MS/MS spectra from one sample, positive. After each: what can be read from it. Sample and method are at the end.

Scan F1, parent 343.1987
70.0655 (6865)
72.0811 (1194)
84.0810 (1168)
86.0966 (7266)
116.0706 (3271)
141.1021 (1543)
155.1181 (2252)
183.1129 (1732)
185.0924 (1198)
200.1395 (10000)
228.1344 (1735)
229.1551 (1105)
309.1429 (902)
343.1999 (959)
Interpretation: C15H27N4O5+; most likely C15H26N4O5 as [M+H]+. No structure assigned. Class: Carboxylic acids and derivatives. Estimated probability 0.98. RT 1.1 min.
Peaks:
- 70.0655 = C4H8N+
- 72.0811 = C4H10N+
- 84.0810 = C5H10N+
- 86.0966 = C5H12N+
- 116.0706 = C5H10NO2+
- 141.1021 = C7H13N2O+
- 155.1181 = C8H15N2O+ (loss of C7H12N2O4)
- 183.1129 = C9H15N2O2+ (loss of C6H12N2O3)
- 185.0924 = C8H13N2O3+ (loss of C7H14N2O2)
- 200.1395 = C9H18N3O2+ (loss of C6H9NO3)
- 228.1344 = C10H18N3O3+ (loss of C5H9NO2)
- 229.1551 = C11H21N2O3+ (loss of C4H6N2O2)
- 343.1999 = precursor
Structure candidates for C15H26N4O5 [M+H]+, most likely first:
- Asn-Ile-Pro, CCC(C)C(NC(=O)C(N)CC(N)=O)C(=O)N1CCCC1C(=O)O, p=0.12
- Asn-Leu-Pro, CC(C)CC(NC(=O)C(N)CC(N)=O)C(=O)N1CCCC1C(=O)O, p=0.06
- something else, p=0.82

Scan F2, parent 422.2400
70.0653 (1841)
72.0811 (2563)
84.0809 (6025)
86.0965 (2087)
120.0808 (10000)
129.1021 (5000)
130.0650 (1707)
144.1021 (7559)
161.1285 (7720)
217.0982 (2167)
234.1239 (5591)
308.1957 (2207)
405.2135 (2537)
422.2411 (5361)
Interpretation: C20H32N5O5+; most likely C20H31N5O5 as [M+H]+. No structure assigned. Class: Polypeptides. Estimated probability 0.99. RT 1.1 min.
Peaks:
- 70.0653 = C4H8N+
- 72.0811 = C4H10N+
- 84.0809 = C5H10N+
- 86.0965 = C5H12N+
- 120.0808 = C8H10N+
- 129.1021 = C6H13N2O+
- 130.0650 = C9H8N+
- 144.1021 = C7H14NO2+
- 161.1285 = C7H17N2O2+
- 217.0982 = C12H13N2O2+
- 234.1239 = C12H16N3O2+ (loss of C8H16N2O3)
- 308.1957 = C16H26N3O3+ (loss of C4H6N2O2)
- 405.2135 = C20H29N4O5+ (loss of NH3)
- 422.2411 = precursor
Structure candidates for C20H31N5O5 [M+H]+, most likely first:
- COC(=O)C(CCCCN)NC(=O)C(Cc1ccccc1)NC(=O)C(N)CC(N)=O (in silico), p=0.22
- something else, p=0.78

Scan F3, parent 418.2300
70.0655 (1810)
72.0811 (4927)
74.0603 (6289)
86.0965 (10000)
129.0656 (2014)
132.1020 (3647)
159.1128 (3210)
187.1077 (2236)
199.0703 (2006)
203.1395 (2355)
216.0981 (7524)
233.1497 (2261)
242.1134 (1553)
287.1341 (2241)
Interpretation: C17H32N5O7+; most likely C17H31N5O7 as [M+H]+. No structure assigned. Estimated probability 0.95. RT 1.1 min.
Peaks:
- 70.0655 = C4H8N+
- 72.0811 = C4H10N+
- 74.0603 = C3H8NO+
- 86.0965 = C5H12N+
- 129.0656 = C5H9N2O2+
- 132.1020 = C6H14NO2+
- 159.1128 = C7H15N2O2+
- 187.1077 = C8H15N2O3+
- 199.0703 = C6H9N5O3+•
- 203.1395 = C9H19N2O3+
- 216.0981 = C8H14N3O4+
- 233.1497 = C10H21N2O4+ (loss of C7H11N3O3)
- 242.1134 = C10H16N3O4+ (loss of C7H16N2O3)
- 287.1341 = C11H19N4O5+ (loss of C6H13NO2)
Structure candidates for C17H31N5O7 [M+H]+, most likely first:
- CCC(C)C(NC(=O)C(C)NC(=O)C(CC(N)=O)NC(=O)C(N)C(C)O)C(=O)O (in silico), p=0.05
- CC(C)CC(NC(=O)C(C)NC(=O)C(CC(N)=O)NC(=O)C(N)C(C)O)C(=O)O (in silico), p=0.05
- something else, p=0.90

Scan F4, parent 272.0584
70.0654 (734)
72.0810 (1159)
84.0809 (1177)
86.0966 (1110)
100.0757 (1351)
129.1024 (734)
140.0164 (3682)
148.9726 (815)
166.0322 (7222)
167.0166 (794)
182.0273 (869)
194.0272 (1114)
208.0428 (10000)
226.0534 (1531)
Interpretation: C11H14NO5S+; most likely C11H13NO5S as [M+H]+. No structure assigned. Estimated probability 0.96. RT 1.1 min.
Peaks:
- 70.0654 = C4H8N+
- 72.0810 = C4H10N+ (loss of C7H4O5S)
- 84.0809 = C5H10N+ (loss of C6H4O5S)
- 100.0757 = C5H10NO+ (loss of C6H4O4S)
- 140.0164 = C6H6NOS+ (loss of C5H8O4)
- 166.0322 = C8H8NOS+ (loss of C3H6O4)
- 167.0166 = C8H7O2S+ (loss of C3H7NO3)
- 182.0273 = C8H8NO2S+ (loss of C3H6O3)
- 194.0272 = C9H8NO2S+ (loss of C2H6O3)
- 208.0428 = C10H10NO2S+ (loss of CH2O2 + H2O)
- 226.0534 = C10H12NO3S+ (loss of CH2O2)
Structure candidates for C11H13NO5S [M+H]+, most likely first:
- CC(=O)Nc1ccc(O)c(SCC(O)C(=O)O)c1 (in silico), p=0.22
- something else, p=0.78

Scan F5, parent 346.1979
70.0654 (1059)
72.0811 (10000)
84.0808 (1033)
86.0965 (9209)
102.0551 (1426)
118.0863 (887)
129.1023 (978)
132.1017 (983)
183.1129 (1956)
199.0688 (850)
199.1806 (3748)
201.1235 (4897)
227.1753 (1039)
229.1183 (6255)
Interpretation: C15H28N3O6+; most likely C15H27N3O6 as [M+H]+. No structure assigned. Estimated probability 0.97. RT 1.1 min.
Peaks:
- 70.0654 = C4H8N+
- 72.0811 = C4H10N+
- 84.0808 = C5H10N+
- 86.0965 = C5H12N+
- 102.0551 = C4H8NO2+
- 118.0863 = C5H12NO2+
- 129.1023 = C6H13N2O+
- 132.1017 = C6H14NO2+
- 183.1129 = C9H15N2O2+ (loss of C6H13NO4)
- 199.1806 = C11H23N2O+ (loss of C4H5NO5)
- 201.1235 = C9H17N2O3+ (loss of C6H11NO3)
- 227.1753 = C12H23N2O2+ (loss of C3H5NO4)
- 229.1183 = C10H17N2O4+ (loss of C5H11NO2)

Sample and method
Species: Homo sapiens
Mass spectrometer: Q Exactive
Preparation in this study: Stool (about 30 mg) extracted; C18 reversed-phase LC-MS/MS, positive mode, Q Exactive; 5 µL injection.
Run details: method: C18 reversed-phase, positive mode, Q Exactive; material: feces; clinical group: inflammatory bowel disease
Title: SEED - Hyperbaric
